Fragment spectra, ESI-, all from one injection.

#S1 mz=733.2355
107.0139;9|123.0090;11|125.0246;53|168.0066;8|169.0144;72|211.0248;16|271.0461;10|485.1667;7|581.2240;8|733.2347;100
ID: C35H41O17-; most likely C35H42O17 as [M-H]-. No structure assigned. (p = 0.96). CE 27.5.
Assigned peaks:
  733.2347: C35H41O17- precursor
  581.2240: C28H37O13-
  485.1667: C22H29O12-
  271.0461: C11H11O8-
  211.0248: C9H7O6-
  169.0144: C7H5O5-
  168.0066: C7H4O5-•
  125.0246: C6H5O3-

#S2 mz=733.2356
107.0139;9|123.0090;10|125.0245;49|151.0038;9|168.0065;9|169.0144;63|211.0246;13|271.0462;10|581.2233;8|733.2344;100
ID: The ion is C35H41O17-. (p = 0.96). CE 27.5.
Assigned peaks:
  733.2344: C35H41O17- precursor
  581.2233: C28H37O13-
  271.0462: C11H11O8-
  211.0246: C9H7O6-
  169.0144: C7H5O5-
  168.0065: C7H4O5-•
  125.0245: C6H5O3-

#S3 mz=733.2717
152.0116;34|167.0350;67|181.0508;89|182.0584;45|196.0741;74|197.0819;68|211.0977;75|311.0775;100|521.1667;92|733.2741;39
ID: Tentative composition C36H45O16-. (p = 0.84). CE 27.5.
Assigned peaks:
  733.2741: C36H45O16- precursor
  521.1667: C25H29O12-
  311.0775: C14H15O8-
  211.0977: C11H15O4-
  197.0819: C10H13O4-
  196.0741: C10H12O4-•
  182.0584: C9H10O4-•
  181.0508: C9H9O4-
  167.0350: C8H7O4-
  152.0116: C7H4O4-•

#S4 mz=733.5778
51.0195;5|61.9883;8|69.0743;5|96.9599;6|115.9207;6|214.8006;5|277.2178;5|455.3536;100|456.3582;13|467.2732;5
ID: Not annotated. CE 27.5.

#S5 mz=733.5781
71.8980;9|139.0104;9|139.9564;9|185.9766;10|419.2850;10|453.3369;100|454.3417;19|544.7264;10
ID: No annotation. CE 27.5.

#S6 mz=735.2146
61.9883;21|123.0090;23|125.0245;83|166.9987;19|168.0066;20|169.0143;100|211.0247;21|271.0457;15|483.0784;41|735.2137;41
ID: The ion is C34H39O18-. (p = 0.98). CE 27.5.
Assigned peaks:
  735.2137: C34H39O18- precursor
  483.0784: C20H19O14-
  271.0457: C11H11O8-
  211.0247: C9H7O6-
  169.0143: C7H5O5-
  168.0066: C7H4O5-•
  125.0245: C6H5O3-

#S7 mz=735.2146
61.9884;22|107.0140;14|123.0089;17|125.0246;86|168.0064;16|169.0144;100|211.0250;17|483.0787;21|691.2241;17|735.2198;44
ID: The ion is C34H39O18-. (p = 0.98). CE 27.5.
Assigned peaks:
  735.2198: C34H39O18- precursor
  691.2241: C33H39O16- loss of CO2
  483.0787: C20H19O14-
  211.0250: C9H7O6-
  169.0144: C7H5O5-
  168.0064: C7H4O5-•
  125.0246: C6H5O3-

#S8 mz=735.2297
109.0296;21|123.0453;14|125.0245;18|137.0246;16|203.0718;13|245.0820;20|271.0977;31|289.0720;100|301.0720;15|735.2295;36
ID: C38H39O15-; most likely C38H40O15 as [M-H]-. No structure assigned. (p = 0.97). CE 27.5.
Assigned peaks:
  735.2295: C38H39O15- precursor
  301.0720: C16H13O6-
  289.0720: C15H13O6-
  271.0977: C16H15O4-
  245.0820: C14H13O4-
  203.0718: C12H11O3-
  137.0246: C7H5O3-
  125.0245: C6H5O3-
  123.0453: C7H7O2-
  109.0296: C6H5O2-

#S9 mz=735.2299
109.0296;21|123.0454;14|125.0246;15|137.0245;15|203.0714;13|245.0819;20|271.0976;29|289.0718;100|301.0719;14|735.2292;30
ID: C38H39O15-; most likely C38H40O15 as [M-H]-. No structure assigned. (p = 0.97). CE 27.5.
Assigned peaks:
  735.2292: C38H39O15- precursor
  301.0719: C16H13O6-
  289.0718: C15H13O6-
  271.0976: C16H15O4-
  245.0819: C14H13O4-
  203.0714: C12H11O3-
  137.0245: C7H5O3-
  125.0246: C6H5O3-
  123.0454: C7H7O2-
  109.0296: C6H5O2-

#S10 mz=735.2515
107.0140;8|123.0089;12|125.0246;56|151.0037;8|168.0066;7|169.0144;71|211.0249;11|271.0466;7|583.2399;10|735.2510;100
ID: C35H43O17-; most likely C35H44O17 as [M-H]-. No structure assigned. (p = 0.92). CE 27.5.
Assigned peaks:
  735.2510: C35H43O17- precursor
  583.2399: C28H39O13-
  271.0466: C11H11O8-
  211.0249: C9H7O6-
  169.0144: C7H5O5-
  125.0246: C6H5O3-

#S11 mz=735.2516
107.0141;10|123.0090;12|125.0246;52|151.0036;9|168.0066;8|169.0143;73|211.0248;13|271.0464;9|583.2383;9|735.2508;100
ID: The ion is C35H43O17-. (p = 0.94). CE 27.5.
Assigned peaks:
  735.2508: C35H43O17- precursor
  583.2383: C28H39O13-
  271.0464: C11H11O8-
  211.0248: C9H7O6-
  169.0143: C7H5O5-
  168.0066: C7H4O5-•
  125.0246: C6H5O3-

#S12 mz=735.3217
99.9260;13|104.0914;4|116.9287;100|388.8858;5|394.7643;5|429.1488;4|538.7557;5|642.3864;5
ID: Unknown. CE 27.5.

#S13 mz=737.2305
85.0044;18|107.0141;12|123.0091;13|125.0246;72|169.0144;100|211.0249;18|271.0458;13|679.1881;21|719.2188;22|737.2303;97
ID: C34H41O18-; most likely C34H42O18 as [M-H]-. No structure assigned. (p = 0.83). CE 27.5.
Assigned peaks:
  737.2303: C34H41O18- precursor
  719.2188: C34H39O17- loss of H2O
  679.1881: C31H35O17- loss of C3H6O
  271.0458: C11H11O8-
  211.0249: C9H7O6-
  169.0144: C7H5O5-
  125.0246: C6H5O3-

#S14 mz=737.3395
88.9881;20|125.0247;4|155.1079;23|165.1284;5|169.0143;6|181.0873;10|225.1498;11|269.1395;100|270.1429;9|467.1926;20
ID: Not annotated. CE 27.5.

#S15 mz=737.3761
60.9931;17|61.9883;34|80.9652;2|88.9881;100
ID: No confident match or formula. CE 27.5.

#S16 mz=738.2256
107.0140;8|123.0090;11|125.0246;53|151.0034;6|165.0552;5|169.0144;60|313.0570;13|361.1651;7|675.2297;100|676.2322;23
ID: Not annotated. CE 27.5.

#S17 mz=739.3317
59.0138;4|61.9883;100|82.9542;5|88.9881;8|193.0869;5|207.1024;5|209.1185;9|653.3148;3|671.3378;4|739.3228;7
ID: No annotation. CE 27.5.

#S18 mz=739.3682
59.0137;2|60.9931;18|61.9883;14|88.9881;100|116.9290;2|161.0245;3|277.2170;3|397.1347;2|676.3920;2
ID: Unknown. CE 27.5.

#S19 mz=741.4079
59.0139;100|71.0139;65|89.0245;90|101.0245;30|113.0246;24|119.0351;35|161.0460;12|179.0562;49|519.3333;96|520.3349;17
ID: C38H61O14-; most likely C36H58O12 as [M+CH3COO]-. No structure assigned. (p = 0.92). CE 27.5.
Assigned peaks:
  519.3333: C30H47O7-
  179.0562: C6H11O6-
  161.0460: C6H9O5-
  119.0351: C4H7O4-
  113.0246: C5H5O3-
  101.0245: C4H5O3-
  89.0245: C3H5O3-
  71.0139: C3H3O2-
  59.0139: C2H3O2-

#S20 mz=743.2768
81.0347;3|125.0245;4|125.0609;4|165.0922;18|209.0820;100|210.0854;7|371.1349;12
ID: No confident match or formula. CE 27.5.

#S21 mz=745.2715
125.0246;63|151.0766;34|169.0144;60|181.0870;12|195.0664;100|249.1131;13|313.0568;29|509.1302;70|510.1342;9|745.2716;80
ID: C37H45O16-; most likely C37H46O16 as [M-H]-. No structure assigned. (p = 0.99). CE 27.5.
Assigned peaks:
  745.2716: C37H45O16- precursor
  509.1302: C23H25O13-
  313.0568: C13H13O9-
  249.1131: C14H17O4-
  195.0664: C10H11O4-
  181.0870: C10H13O3-
  169.0144: C7H5O5-
  151.0766: C9H11O2-
  125.0246: C6H5O3-

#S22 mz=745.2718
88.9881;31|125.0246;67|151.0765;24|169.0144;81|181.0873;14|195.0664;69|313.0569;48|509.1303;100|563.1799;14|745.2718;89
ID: The ion is C37H45O16-. (p = 0.99). CE 27.5.
Assigned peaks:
  745.2718: C37H45O16- precursor
  509.1303: C23H25O13-
  313.0569: C13H13O9-
  195.0664: C10H11O4-
  181.0873: C10H13O3-
  169.0144: C7H5O5-
  151.0765: C9H11O2-
  125.0246: C6H5O3-
  88.9881: C2HO4-

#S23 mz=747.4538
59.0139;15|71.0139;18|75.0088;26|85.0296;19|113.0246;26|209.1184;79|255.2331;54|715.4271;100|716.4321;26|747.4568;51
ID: C38H67O14-; most likely C38H68O14 as [M-H]-. No structure assigned. (p = 0.93). CE 27.5.
Assigned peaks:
  747.4568: C38H67O14- precursor
  715.4271: C37H63O13- loss of CH4O
  255.2331: C16H31O2-
  209.1184: C12H17O3-
  113.0246: C5H5O3-
  85.0296: C4H5O2-
  75.0088: C2H3O3-
  71.0139: C3H3O2-
  59.0139: C2H3O2-

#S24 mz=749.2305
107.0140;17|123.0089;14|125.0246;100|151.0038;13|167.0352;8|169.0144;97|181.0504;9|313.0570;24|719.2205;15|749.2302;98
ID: C35H41O18-; most likely C35H42O18 as [M-H]-. No structure assigned. (p = 0.84). CE 27.5.
Assigned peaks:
  749.2302: C35H41O18- precursor
  719.2205: C34H39O17- loss of CH2O
  313.0570: C13H13O9-
  181.0504: C9H9O4-
  169.0144: C7H5O5-
  167.0352: C8H7O4-
  125.0246: C6H5O3-

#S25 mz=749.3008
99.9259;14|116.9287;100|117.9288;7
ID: Unassigned. CE 27.5.

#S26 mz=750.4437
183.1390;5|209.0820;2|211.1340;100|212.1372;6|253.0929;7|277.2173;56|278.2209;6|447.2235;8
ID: Not annotated. CE 27.5.

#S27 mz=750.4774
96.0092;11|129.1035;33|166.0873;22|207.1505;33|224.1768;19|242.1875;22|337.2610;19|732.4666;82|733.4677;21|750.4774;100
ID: The ion is C37H64N7O9-. Class: Carboxylic acids and derivatives. (p = 0.99). CE 27.5.
Assigned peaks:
  750.4774: C37H64N7O9- precursor
  732.4666: C37H62N7O8- loss of H2O
  242.1875: C12H24N3O2-
  224.1768: C12H22N3O-
  207.1505: C12H19N2O-
  166.0873: C9H12NO2-
  129.1035: C6H13N2O-
  96.0092: C4H2NO2-

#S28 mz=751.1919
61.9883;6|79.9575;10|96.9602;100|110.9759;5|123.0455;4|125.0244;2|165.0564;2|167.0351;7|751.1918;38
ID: Not annotated. CE 27.5.

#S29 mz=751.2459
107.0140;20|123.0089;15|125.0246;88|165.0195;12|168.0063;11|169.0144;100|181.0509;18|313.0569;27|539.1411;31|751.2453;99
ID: Tentative composition C35H43O18-. (p = 0.84). CE 27.5.
Assigned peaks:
  751.2453: C35H43O18- precursor
  539.1411: C24H27O14-
  313.0569: C13H13O9-
  181.0509: C9H9O4-
  169.0144: C7H5O5-
  168.0063: C7H4O5-•
  165.0195: C8H5O4-
  125.0246: C6H5O3-

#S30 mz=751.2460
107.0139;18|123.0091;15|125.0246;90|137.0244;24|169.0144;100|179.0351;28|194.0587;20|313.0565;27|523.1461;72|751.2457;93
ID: Tentative composition C35H43O18-. (p = 0.83). CE 27.5.
Assigned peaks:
  751.2457: C35H43O18- precursor
  523.1461: C24H27O13-
  313.0565: C13H13O9-
  194.0587: C10H10O4-•
  179.0351: C9H7O4-
  169.0144: C7H5O5-
  137.0244: C7H5O3-
  125.0246: C6H5O3-

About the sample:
Organism listed for the study: Callistemon rigidus
Acquired on: Q Exactive
Data set: Reference metabolome of Callistemon rigidus, several tissues, redundant spectra removed
